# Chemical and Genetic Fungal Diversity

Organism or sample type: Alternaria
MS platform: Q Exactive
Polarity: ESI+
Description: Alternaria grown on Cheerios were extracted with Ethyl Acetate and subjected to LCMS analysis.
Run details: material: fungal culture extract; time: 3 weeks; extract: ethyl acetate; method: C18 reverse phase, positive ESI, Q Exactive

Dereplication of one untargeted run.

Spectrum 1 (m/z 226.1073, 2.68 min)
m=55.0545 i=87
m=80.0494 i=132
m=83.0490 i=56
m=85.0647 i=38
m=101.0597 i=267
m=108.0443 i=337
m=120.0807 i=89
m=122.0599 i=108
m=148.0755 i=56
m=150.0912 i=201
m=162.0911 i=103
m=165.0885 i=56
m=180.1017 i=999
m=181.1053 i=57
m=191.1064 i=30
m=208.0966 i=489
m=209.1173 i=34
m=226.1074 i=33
C11H16NO4+; most likely C11H15NO4 as [M+H]+. No structure assigned.
Chance of each structure for C11H15NO4 [M+H]+: 11% 5-[2-formyl-5-(hydroxymethyl)pyrrol-1-yl]pentanoic acid, O=Cc1ccc(CO)n1CCCCC(=O)O (in silico); 89% none of these

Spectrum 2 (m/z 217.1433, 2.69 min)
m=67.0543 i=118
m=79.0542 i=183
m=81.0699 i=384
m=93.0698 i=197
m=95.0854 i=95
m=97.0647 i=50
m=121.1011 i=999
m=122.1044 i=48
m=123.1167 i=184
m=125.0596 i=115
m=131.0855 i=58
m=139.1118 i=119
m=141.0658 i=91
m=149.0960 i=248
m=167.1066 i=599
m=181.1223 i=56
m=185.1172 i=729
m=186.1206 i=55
C11H21O4+; most likely C11H20O4 as [M+H]+. No structure assigned.

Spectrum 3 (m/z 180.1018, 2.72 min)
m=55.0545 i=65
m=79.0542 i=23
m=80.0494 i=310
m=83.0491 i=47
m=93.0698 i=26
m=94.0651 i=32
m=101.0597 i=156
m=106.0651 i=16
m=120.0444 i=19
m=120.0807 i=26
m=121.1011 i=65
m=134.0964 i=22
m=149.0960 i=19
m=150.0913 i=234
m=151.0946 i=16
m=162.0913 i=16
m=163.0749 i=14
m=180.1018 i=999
The ion is C10H14NO2+.

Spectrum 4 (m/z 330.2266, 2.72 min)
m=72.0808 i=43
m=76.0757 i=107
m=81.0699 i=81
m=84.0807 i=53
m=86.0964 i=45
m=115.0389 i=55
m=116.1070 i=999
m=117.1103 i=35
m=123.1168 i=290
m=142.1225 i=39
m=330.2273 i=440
C17H32NO5+; most likely C17H31NO5 as [M+H]+. No structure assigned. Class: Fatty Acyls.
Chance of each structure for C17H31NO5 [M+H]+: 9% COCCN1C(C)(C)CC(OC(=O)CCCC(=O)O)CC1(C)C (in silico); 6% COCCN1C(C)(C)CC(OC(=O)CCC(=O)OC)CC1(C)C (in silico); 85% none of these

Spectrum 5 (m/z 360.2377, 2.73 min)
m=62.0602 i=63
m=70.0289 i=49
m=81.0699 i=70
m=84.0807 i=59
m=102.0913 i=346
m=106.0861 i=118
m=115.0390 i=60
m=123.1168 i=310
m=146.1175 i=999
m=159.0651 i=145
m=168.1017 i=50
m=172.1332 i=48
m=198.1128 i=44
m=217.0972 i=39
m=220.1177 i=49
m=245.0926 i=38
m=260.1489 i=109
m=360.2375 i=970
C18H34NO6+; most likely C18H33NO6 as [M+H]+. No structure assigned.
Chance of each structure for C18H33NO6 [M+H]+: 4% COC(=O)CCC(=O)OC1CC(C)(C)N(OCC(C)(C)O)C(C)(C)C1; 3% CC(C)(O)CON1C(C)(C)CC(OC(=O)CCCC(=O)O)CC1(C)C; 3% CC1(C)CC(O)CC(C)(C)N1CCOCCOC(=O)CCCC(=O)O (in silico); 90% none of these

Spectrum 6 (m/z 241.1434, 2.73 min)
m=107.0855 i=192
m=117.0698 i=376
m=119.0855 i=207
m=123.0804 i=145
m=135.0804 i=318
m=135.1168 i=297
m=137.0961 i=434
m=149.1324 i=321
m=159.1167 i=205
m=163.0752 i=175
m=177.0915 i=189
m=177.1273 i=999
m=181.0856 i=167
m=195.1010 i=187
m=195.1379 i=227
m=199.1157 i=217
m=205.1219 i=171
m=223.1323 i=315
C13H21O4+; most likely C13H20O4 as [M+H]+. No structure assigned.

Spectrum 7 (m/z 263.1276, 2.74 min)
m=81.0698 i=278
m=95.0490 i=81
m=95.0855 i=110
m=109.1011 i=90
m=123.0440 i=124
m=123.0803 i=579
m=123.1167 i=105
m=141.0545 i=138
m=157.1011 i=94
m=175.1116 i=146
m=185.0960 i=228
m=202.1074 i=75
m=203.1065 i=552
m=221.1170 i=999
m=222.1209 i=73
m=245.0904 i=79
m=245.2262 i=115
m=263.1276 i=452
The ion is C15H19O4+.

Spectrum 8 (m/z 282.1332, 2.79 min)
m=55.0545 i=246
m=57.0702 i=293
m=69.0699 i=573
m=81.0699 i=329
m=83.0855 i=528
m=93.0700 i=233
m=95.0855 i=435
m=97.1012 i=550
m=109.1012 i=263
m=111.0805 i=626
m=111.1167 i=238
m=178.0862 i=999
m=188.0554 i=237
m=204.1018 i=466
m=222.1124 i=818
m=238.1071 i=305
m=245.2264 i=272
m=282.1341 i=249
The ion is C14H20NO5+.

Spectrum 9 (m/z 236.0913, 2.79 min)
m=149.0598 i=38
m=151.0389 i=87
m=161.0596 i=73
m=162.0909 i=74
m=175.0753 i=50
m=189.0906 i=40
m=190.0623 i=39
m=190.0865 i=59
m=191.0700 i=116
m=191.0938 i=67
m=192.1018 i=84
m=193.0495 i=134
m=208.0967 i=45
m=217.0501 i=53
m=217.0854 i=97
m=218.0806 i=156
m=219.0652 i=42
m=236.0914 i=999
The ion is C12H14NO4+.

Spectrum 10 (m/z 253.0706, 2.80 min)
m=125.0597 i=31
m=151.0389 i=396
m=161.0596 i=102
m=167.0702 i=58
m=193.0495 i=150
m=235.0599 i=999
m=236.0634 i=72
C12H13O6+; most likely C12H12O6 as [M+H]+. No structure assigned.
Chance of each structure for C12H12O6 [M+H]+: 10% Cc1cc(O)cc2c1C(=O)CC(O)(CC(=O)O)O2 (in silico); 6% 5-(2,4-dihydroxy-6-methylphenyl)-3,5-dioxopentanoic acid, Cc1cc(O)cc(O)c1C(=O)CC(=O)CC(=O)O; 6% CC1(O)CC(=O)c2c(CC(=O)O)cc(O)cc2O1 (in silico); 78% none of these

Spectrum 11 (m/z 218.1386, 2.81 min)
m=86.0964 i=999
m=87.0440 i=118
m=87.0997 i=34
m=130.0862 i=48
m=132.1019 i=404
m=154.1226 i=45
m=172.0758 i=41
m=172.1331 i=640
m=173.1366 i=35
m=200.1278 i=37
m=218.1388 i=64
The ion is C10H20NO4+. Class: Carboxylic acids and derivatives.

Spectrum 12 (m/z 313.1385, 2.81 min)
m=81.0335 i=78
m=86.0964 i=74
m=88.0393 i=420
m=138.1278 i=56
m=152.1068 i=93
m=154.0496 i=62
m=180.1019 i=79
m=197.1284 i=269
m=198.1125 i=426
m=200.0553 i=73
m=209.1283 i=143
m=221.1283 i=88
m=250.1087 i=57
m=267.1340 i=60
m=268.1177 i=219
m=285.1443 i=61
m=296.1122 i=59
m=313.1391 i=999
The ion is C14H21N2O6+. Class: Carboxylic acids and derivatives.
